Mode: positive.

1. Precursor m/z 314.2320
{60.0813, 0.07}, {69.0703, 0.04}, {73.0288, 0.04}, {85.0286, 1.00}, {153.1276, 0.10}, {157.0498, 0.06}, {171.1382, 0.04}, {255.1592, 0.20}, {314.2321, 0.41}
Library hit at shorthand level: CAR 10:1 | C17H32NO4 | [M]+. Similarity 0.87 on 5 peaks. Eluted at 3.7 min.
Peak assignments: 60.0813 C3H10N+; 85.0286 C4H5O2+; 153.1276 C10H17O+; 255.1592 C14H23O4+ (loss of C3H9N); 314.2321 C17H32NO4+ (precursor)

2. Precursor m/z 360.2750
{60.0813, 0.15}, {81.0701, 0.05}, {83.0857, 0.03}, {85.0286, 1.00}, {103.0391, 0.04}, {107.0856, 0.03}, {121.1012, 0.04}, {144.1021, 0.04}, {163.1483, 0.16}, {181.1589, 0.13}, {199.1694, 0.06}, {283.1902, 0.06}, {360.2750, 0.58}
CAR 12:0;O, C19H37NO5, [M+H]+; acylcarnitine by its class-specific fragments. Eluted at 3.6 min.
Peak assignments: 60.0813 C3H10N+; 81.0701 C6H9+; 85.0286 C4H5O2+; 121.1012 C9H13+; 144.1021 C7H14NO2+; 163.1483 C12H19+; 181.1589 C12H21O+; 199.1694 C12H23O2+; 283.1902 C16H27O4+ (loss of C3H11NO); 360.2750 C19H38NO5+ (precursor)

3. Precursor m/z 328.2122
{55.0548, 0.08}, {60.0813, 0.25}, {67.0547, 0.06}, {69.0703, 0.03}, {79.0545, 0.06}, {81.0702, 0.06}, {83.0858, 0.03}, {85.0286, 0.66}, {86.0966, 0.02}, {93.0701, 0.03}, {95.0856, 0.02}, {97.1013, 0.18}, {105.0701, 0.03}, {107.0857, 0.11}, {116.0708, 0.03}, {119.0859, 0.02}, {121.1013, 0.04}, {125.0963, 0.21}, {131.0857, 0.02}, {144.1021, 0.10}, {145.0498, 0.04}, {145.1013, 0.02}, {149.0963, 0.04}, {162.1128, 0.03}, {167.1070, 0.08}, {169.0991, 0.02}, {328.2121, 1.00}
Level 3: CAR 10:2;O | C17H29NO5 | [M+H]+. Eluted at 3.2 min.
Peak assignments: 55.0548 C4H7+; 60.0813 C3H10N+; 67.0547 C5H7+; 79.0545 C6H7+; 81.0702 C6H9+; 85.0286 C4H5O2+; 93.0701 C7H9+; 97.1013 C7H13+; 107.0857 C8H11+; 121.1013 C9H13+; 125.0963 C8H13O+; 144.1021 C7H14NO2+; 145.0498 C6H9O4+; 149.0963 C10H13O+; 162.1128 C7H16NO3+; 167.1070 C10H15O2+; 328.2121 C17H30NO5+ (precursor)

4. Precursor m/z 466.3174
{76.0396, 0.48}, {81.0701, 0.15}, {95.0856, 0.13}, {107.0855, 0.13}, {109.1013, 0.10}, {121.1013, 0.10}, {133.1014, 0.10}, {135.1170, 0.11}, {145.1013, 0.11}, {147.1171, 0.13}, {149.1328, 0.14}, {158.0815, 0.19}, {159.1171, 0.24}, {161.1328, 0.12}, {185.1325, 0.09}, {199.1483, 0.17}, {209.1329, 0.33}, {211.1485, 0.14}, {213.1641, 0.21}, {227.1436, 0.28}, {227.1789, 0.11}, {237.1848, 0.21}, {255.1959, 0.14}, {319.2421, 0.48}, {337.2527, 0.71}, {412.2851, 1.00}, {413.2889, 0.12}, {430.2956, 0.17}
Level 2: glycocholic acid | C26H43NO6 | [M+H]+ | CC(CCC(=O)NCC(=O)O)C1CCC2C3C(O)CC4CC(O)CCC4(C)C3CC(O)C12C. Eluted at 3.1 min.
Peak assignments: 76.0396 C2H6NO2+; 81.0701 C6H9+; 95.0856 C7H11+; 107.0855 C8H11+; 109.1013 C8H13+; 121.1013 C9H13+; 133.1014 C10H13+; 135.1170 C10H15+; 145.1013 C11H13+; 147.1171 C11H15+; 158.0815 C7H12NO3+ (piece *C(C)CCC(=O)NCC(=O)O); 159.1171 C12H15+; 161.1328 C12H17+; 185.1325 C14H17+; 199.1483 C15H19+; 209.1329 C16H17+; 211.1485 C16H19+; 213.1641 C16H21+; 227.1436 C16H19O+; 227.1789 C17H23+; 319.2421 C24H31+; 337.2527 C24H33O+; 412.2851 C26H38NO3+ (loss of 3 H2O); 430.2956 C26H40NO4+ (loss of 2 H2O)

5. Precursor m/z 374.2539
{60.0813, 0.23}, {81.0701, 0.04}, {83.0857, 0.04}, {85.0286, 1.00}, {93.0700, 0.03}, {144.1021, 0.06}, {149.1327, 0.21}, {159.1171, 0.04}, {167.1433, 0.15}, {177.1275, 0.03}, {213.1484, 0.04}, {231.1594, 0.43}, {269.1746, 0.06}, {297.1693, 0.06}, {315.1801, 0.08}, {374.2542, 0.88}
CAR 12:1;O2, C19H35NO6, [M+H]+; acylcarnitine by its class-specific fragments. The places of the oxygens and of any double bond are not determined. Eluted at 3.3 min.
Peak assignments: 60.0813 C3H10N+; 85.0286 C4H5O2+; 144.1021 C7H14NO2+; 149.1327 C11H17+; 159.1171 C12H15+; 167.1433 C11H19O+; 213.1484 C12H21O3+; 231.1594 C12H23O4+; 269.1746 C15H25O4+; 297.1693 C16H25O5+ (loss of C3H11NO); 315.1801 C16H27O6+ (loss of C3H9N); 374.2542 C19H36NO6+ (precursor)

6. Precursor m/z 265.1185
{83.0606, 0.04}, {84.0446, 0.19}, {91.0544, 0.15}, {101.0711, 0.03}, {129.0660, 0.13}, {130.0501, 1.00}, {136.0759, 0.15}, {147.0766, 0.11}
C13H16N2O4, seen as [M+H]+. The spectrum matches Phenylacetylglutamine, NC(=O)CCC(NC(=O)Cc1ccccc1)C(=O)O (MSI level 2). No standard was run, so an isomer is possible. Eluted at 3.8 min.
Peak assignments: 83.0606 C4H7N2+; 84.0446 C4H6NO+; 91.0544 C7H7+ benzyl/tropylium; 101.0711 C4H9N2O+; 129.0660 C5H9N2O2+; 130.0501 C5H8NO3+ (piece *C(CCC(N)=O)C(=O)O); 136.0759 C8H10NO+ (piece *NC(=O)Cc1ccccc1); 147.0766 C5H11N2O3+ (piece *NC(CCC(N)=O)C(=O)O)

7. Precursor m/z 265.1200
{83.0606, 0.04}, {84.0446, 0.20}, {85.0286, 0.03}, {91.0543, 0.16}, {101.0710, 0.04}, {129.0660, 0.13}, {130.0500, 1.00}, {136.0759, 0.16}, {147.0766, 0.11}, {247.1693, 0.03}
Phenylacetylglutamine, NC(=O)CCC(NC(=O)Cc1ccccc1)C(=O)O; C13H16N2O4, [M+H]+. No standard was run. Likely class: Carboxylic acids and derivatives. Eluted at 3.3 min.
Peak assignments: 83.0606 C4H7N2+; 84.0446 C4H6NO+; 91.0543 C7H7+ benzyl/tropylium; 129.0660 C5H9N2O2+; 130.0500 C5H8NO3+ (piece *C(CCC(N)=O)C(=O)O); 136.0759 C8H10NO+ (piece *NC(=O)Cc1ccccc1); 147.0766 C5H11N2O3+ (piece *NC(CCC(N)=O)C(=O)O)
Structure candidates for C13H16N2O4 [M+H]+, most likely first: Phenylacetylglutamine, NC(=O)CCC(NC(=O)Cc1ccccc1)C(=O)O: 96%; other: 4%

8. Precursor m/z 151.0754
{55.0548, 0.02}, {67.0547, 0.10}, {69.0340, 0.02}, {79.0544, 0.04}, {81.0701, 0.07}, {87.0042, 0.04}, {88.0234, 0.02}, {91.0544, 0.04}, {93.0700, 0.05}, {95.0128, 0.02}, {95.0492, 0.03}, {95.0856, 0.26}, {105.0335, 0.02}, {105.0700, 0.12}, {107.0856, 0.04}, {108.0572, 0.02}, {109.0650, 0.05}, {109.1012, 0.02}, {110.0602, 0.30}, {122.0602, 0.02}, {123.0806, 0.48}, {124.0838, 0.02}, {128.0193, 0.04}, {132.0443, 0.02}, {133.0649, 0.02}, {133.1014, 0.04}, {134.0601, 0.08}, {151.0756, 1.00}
Composition C9H11O2+; not identified further. May be an in-source fragment. Eluted at 3.7 min.
Peak assignments: 55.0548 C4H7+ (loss of C5H4O2); 67.0547 C5H7+ (loss of C4H4O2); 69.0340 C4H5O+ (loss of C5H6O); 79.0544 C6H7+ (loss of C3H4O2); 81.0701 C6H9+ (loss of C3H2O2); 91.0544 C7H7+ (loss of C2H4O2); 93.0700 C7H9+ (loss of C2H2O2); 95.0492 C6H7O+ (loss of C3H4O); 95.0856 C7H11+ (loss of C2O2); 105.0700 C8H9+ (loss of CH2O2); 107.0856 C8H11+ (loss of CO2); 109.0650 C7H9O+ (loss of C2H2O); 123.0806 C8H11O+ (loss of CO); 151.0756 C9H11O2+ (precursor)

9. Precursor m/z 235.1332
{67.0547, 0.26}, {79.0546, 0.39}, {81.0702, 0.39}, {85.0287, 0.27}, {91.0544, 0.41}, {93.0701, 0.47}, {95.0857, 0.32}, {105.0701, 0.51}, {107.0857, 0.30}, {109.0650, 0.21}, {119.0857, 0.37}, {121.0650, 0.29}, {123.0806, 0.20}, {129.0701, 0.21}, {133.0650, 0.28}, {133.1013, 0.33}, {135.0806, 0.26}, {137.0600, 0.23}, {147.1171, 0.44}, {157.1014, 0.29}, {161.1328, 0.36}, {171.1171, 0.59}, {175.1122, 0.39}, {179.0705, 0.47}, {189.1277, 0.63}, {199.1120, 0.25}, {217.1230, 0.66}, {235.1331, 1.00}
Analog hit: 12,15-dihydroxy-7-methyl-8-oxabicyclo[11.3.0]hexadeca-2,10-dien-9-one | CC1CCCC=CC2CC(O)CC2C(O)C=CC(=O)O1 | [M+H-H2O]+ | delta -28.0313 | -C2H4. Ion formula C14H19O3+. The formula is firmer than the structure. Eluted at 3.4 min.
Peak assignments: 67.0547 C5H7+; 79.0546 C6H7+; 81.0702 C6H9+; 91.0544 C7H7+; 93.0701 C7H9+; 95.0857 C7H11+; 105.0701 C8H9+; 107.0857 C8H11+; 119.0857 C9H11+; 121.0650 C8H9O+; 123.0806 C8H11O+; 129.0701 C10H9+; 133.0650 C9H9O+; 133.1013 C10H13+; 135.0806 C9H11O+; 147.1171 C11H15+ (loss of C3H4O3); 157.1014 C12H13+ (loss of C2H6O3); 171.1171 C13H15+ (loss of CH2O2 + H2O); 189.1277 C13H17O+ (loss of CH2O2); 199.1120 C14H15O+ (loss of 2 H2O); 217.1230 C14H17O2+ (loss of H2O); 235.1331 C14H19O3+ (precursor)

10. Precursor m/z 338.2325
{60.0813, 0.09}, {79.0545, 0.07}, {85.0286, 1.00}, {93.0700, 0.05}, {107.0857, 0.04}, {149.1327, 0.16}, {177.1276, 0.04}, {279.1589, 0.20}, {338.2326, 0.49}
acylcarnitine; CAR 12:3; C19H31NO4; [M+H]+. Eluted at 3.7 min.
Peak assignments: 60.0813 C3H10N+; 79.0545 C6H7+; 85.0286 C4H5O2+; 93.0700 C7H9+; 149.1327 C11H17+; 177.1276 C12H17O+; 279.1589 C16H23O4+ (loss of C3H9N); 338.2326 C19H32NO4+ (precursor)

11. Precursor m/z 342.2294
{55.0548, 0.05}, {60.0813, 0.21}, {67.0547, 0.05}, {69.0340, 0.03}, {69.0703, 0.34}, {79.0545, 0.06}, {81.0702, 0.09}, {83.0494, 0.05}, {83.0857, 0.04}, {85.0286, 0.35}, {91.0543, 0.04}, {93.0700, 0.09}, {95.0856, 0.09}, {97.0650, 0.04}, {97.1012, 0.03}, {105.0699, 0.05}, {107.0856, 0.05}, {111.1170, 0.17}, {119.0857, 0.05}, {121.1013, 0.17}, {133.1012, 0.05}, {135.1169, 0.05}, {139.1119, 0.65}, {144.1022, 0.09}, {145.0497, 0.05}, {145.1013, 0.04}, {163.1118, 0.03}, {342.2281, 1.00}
Level 3: CAR 11:2;O | C18H31NO5 | [M+H]+. The places of the oxygens and of any double bond are not determined. Eluted at 3.4 min.
Peak assignments: 55.0548 C4H7+; 60.0813 C3H10N+; 67.0547 C5H7+; 69.0340 C4H5O+; 69.0703 C5H9+; 79.0545 C6H7+; 81.0702 C6H9+; 83.0494 C5H7O+; 83.0857 C6H11+; 85.0286 C4H5O2+; 91.0543 C7H7+; 93.0700 C7H9+; 95.0856 C7H11+; 97.0650 C6H9O+; 97.1012 C7H13+; 105.0699 C8H9+; 107.0856 C8H11+; 111.1170 C8H15+; 119.0857 C9H11+; 121.1013 C9H13+; 133.1012 C10H13+; 135.1169 C10H15+; 139.1119 C9H15O+; 144.1022 C7H14NO2+; 145.0497 C6H9O4+; 145.1013 C11H13+; 163.1118 C11H15O+; 342.2281 C18H32NO5+ (precursor)

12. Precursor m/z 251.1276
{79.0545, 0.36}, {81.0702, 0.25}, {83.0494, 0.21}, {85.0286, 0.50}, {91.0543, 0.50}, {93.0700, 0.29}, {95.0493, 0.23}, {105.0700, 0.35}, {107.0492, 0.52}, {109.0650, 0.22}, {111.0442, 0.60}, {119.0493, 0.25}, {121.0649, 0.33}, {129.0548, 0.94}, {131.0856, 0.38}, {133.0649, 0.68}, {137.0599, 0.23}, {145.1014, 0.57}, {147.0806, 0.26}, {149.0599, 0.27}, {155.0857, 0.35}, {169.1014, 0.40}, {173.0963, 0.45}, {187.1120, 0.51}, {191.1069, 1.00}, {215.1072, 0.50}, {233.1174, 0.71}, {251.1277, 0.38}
Composition C14H19O4+; not identified further. Eluted at 3.2 min.
Peak assignments: 79.0545 C6H7+; 81.0702 C6H9+; 83.0494 C5H7O+; 85.0286 C4H5O2+; 91.0543 C7H7+; 93.0700 C7H9+; 95.0493 C6H7O+; 105.0700 C8H9+; 107.0492 C7H7O+; 109.0650 C7H9O+; 111.0442 C6H7O2+; 119.0493 C8H7O+; 121.0649 C8H9O+; 129.0548 C6H9O3+; 131.0856 C10H11+; 133.0649 C9H9O+; 137.0599 C8H9O2+; 145.1014 C11H13+; 147.0806 C10H11O+; 149.0599 C9H9O2+; 155.0857 C12H11+ (loss of C2H8O4); 169.1014 C13H13+ (loss of CH6O4); 173.0963 C12H13O+ (loss of C2H6O3); 187.1120 C13H15O+ (loss of CH2O2 + H2O); 191.1069 C12H15O2+ (loss of C2H4O2); 215.1072 C14H15O2+ (loss of 2 H2O); 233.1174 C14H17O3+ (loss of H2O); 251.1277 C14H19O4+ (precursor)

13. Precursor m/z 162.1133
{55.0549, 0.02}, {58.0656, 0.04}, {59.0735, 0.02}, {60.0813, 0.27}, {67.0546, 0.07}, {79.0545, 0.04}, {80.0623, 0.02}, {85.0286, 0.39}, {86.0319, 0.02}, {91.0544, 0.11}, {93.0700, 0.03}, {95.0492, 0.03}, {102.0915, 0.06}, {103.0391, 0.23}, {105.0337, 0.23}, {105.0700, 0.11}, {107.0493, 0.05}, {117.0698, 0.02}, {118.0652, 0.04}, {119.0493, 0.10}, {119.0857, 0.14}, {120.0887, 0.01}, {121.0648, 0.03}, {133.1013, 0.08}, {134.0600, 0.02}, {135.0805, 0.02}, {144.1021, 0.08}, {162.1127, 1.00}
Composition C7H16NO3+; not identified further. Eluted at 3.7 min.
Peak assignments: 55.0549 C4H7+; 58.0656 C3H8N+; 60.0813 C3H10N+; 67.0546 C5H7+ (loss of C2H9NO3); 79.0545 C6H7+ (loss of CH9NO3); 85.0286 C4H5O2+ (loss of C3H11NO); 91.0544 C7H7+ (loss of H9NO3); 95.0492 C6H7O+ (loss of CH9NO2); 102.0915 C5H12NO+ (loss of C2H4O2); 103.0391 C4H7O3+ (loss of C3H9N); 144.1021 C7H14NO2+ (loss of H2O); 162.1127 C7H16NO3+ (precursor)

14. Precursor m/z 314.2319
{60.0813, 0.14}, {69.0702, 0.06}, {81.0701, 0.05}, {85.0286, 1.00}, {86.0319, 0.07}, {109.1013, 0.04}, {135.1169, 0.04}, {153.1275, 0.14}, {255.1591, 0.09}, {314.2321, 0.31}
Level 3: CAR 10:1 | C17H31NO4 | [M+H]+. Eluted at 3.5 min.
Peak assignments: 60.0813 C3H10N+; 69.0702 C5H9+; 81.0701 C6H9+; 85.0286 C4H5O2+; 135.1169 C10H15+; 153.1275 C10H17O+; 255.1591 C14H23O4+ (loss of C3H9N); 314.2321 C17H32NO4+ (precursor)

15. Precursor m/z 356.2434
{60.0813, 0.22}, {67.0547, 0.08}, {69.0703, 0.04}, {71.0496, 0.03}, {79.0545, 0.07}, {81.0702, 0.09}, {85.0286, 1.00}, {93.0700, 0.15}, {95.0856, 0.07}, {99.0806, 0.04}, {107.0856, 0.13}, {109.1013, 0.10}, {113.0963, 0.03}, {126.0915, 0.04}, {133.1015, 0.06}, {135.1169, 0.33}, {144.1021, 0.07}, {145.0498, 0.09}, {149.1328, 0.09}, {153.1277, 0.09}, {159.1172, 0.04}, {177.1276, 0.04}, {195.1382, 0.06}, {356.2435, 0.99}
Level 3: CAR 12:2;O | C19H33NO5 | [M+H]+. Eluted at 3.4 min.
Peak assignments: 60.0813 C3H10N+; 67.0547 C5H7+; 79.0545 C6H7+; 81.0702 C6H9+; 85.0286 C4H5O2+; 93.0700 C7H9+; 95.0856 C7H11+; 99.0806 C6H11O+; 107.0856 C8H11+; 109.1013 C8H13+; 133.1015 C10H13+; 135.1169 C10H15+; 144.1021 C7H14NO2+; 145.0498 C6H9O4+; 149.1328 C11H17+; 153.1277 C10H17O+; 177.1276 C12H17O+; 195.1382 C12H19O2+; 356.2435 C19H34NO5+ (precursor)

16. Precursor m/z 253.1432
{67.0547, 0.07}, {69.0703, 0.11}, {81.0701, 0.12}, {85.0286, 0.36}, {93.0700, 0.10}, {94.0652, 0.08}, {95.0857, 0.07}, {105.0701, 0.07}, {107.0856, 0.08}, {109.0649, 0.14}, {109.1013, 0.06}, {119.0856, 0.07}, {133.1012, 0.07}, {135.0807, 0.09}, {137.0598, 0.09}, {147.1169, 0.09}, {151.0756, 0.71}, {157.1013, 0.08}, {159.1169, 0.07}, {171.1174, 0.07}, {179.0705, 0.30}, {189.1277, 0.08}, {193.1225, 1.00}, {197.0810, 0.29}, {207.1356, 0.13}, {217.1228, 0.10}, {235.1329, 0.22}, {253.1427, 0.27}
C14H21O4+; most likely C14H20O4 as [M+H]+. No structure assigned. Eluted at 3.6 min.
Peak assignments: 67.0547 C5H7+; 69.0703 C5H9+; 81.0701 C6H9+; 85.0286 C4H5O2+; 93.0700 C7H9+; 95.0857 C7H11+; 105.0701 C8H9+; 107.0856 C8H11+; 109.0649 C7H9O+; 109.1013 C8H13+; 119.0856 C9H11+; 133.1012 C10H13+; 135.0807 C9H11O+; 137.0598 C8H9O2+; 147.1169 C11H15+; 151.0756 C9H11O2+; 157.1013 C12H13+ (loss of C2H8O4); 159.1169 C12H15+ (loss of C2H6O4); 171.1174 C13H15+ (loss of CH6O4); 179.0705 C10H11O3+ (loss of C4H10O); 189.1277 C13H17O+ (loss of CH2O2 + H2O); 193.1225 C12H17O2+ (loss of C2H4O2); 197.0810 C10H13O4+ (loss of C4H8); 217.1228 C14H17O2+ (loss of 2 H2O); 235.1329 C14H19O3+ (loss of H2O); 253.1427 C14H21O4+ (precursor)

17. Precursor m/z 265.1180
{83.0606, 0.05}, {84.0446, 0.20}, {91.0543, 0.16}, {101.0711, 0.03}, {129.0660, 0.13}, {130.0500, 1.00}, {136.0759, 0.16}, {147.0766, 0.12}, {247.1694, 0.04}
Phenylacetylglutamine, C13H16N2O4, [M+H]+, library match (level 2). SMILES NC(=O)CCC(NC(=O)Cc1ccccc1)C(=O)O Stereochemistry is not determined. Eluted at 3.6 min.
Peak assignments: 83.0606 C4H7N2+; 84.0446 C4H6NO+; 91.0543 C7H7+ benzyl/tropylium; 101.0711 C4H9N2O+; 129.0660 C5H9N2O2+; 130.0500 C5H8NO3+ (piece *C(CCC(N)=O)C(=O)O); 136.0759 C8H10NO+ (piece *NC(=O)Cc1ccccc1); 147.0766 C5H11N2O3+ (piece *NC(CCC(N)=O)C(=O)O)

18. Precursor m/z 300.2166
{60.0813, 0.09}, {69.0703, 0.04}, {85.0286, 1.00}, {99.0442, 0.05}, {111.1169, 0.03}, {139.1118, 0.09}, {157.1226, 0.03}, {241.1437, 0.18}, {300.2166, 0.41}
Level 3: CAR 9:1 | C16H29NO4 | [M+H]+. Eluted at 3.3 min.
Peak assignments: 60.0813 C3H10N+; 69.0703 C5H9+; 85.0286 C4H5O2+; 99.0442 C5H7O2+; 139.1118 C9H15O+; 241.1437 C13H21O4+ (loss of C3H9N); 300.2166 C16H30NO4+ (precursor)

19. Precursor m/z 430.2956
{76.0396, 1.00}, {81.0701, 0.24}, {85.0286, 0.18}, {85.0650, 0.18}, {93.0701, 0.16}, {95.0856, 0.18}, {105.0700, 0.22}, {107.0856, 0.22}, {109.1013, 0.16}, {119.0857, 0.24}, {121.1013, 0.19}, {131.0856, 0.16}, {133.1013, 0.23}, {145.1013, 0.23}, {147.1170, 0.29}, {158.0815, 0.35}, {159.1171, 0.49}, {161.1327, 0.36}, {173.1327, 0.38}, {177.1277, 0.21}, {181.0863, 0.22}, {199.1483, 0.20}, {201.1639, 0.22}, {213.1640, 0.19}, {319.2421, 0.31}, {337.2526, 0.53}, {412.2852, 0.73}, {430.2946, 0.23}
Composition C26H40NO4+; not identified further. Likely class: Steroids and steroid derivatives. Eluted at 3.4 min.
Peak assignments: 76.0396 C2H6NO2+; 81.0701 C6H9+; 85.0286 C4H5O2+; 85.0650 C5H9O+; 93.0701 C7H9+; 95.0856 C7H11+; 105.0700 C8H9+; 107.0856 C8H11+; 109.1013 C8H13+; 119.0857 C9H11+; 121.1013 C9H13+; 131.0856 C10H11+; 133.1013 C10H13+; 145.1013 C11H13+; 147.1170 C11H15+; 158.0815 C7H12NO3+; 159.1171 C12H15+; 161.1327 C12H17+; 173.1327 C13H17+; 177.1277 C12H17O+; 181.0863 C10H13O3+; 199.1483 C15H19+; 201.1639 C15H21+; 213.1640 C16H21+; 319.2421 C24H31+; 337.2526 C24H33O+ (loss of C2H7NO3); 412.2852 C26H38NO3+ (loss of H2O); 430.2946 C26H40NO4+ (precursor)

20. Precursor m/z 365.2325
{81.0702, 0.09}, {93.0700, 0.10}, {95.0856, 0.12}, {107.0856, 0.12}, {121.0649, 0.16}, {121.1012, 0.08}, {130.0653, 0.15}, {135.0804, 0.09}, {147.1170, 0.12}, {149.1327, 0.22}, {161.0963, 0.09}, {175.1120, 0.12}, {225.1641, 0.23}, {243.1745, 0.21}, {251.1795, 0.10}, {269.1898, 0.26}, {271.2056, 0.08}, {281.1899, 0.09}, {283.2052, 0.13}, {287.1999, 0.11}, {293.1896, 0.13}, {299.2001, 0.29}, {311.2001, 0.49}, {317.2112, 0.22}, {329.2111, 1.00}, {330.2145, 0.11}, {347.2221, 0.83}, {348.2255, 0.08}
Composition C21H33O5+; not identified further. Likely class: Steroids and steroid derivatives. Eluted at 3.1 min.
Peak assignments: 81.0702 C6H9+; 93.0700 C7H9+; 95.0856 C7H11+; 107.0856 C8H11+; 121.0649 C8H9O+; 121.1012 C9H13+; 135.0804 C9H11O+; 147.1170 C11H15+; 149.1327 C11H17+; 161.0963 C11H13O+; 175.1120 C12H15O+; 243.1745 C17H23O+; 251.1795 C19H23+; 269.1898 C19H25O+ (loss of C2H8O4); 271.2056 C19H27O+ (loss of C2H6O4); 281.1899 C20H25O+ (loss of CH8O4); 283.2052 C20H27O+ (loss of CH6O4); 287.1999 C19H27O2+ (loss of C2H6O3); 293.1896 C21H25O+ (loss of H8O4); 299.2001 C20H27O2+ (loss of CH6O3); 311.2001 C21H27O2+ (loss of 3 H2O); 317.2112 C20H29O3+ (loss of CH4O2); 329.2111 C21H29O3+ (loss of 2 H2O); 347.2221 C21H31O4+ (loss of H2O)

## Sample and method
Organism or sample type: Homo sapiens
MS platform: Q Exactive
Material: urine
Method: C18 positive ESI, Q Exactive
Clinical group: healthy
Extract: methanol
Title: Amerindians UrbanizationGradient
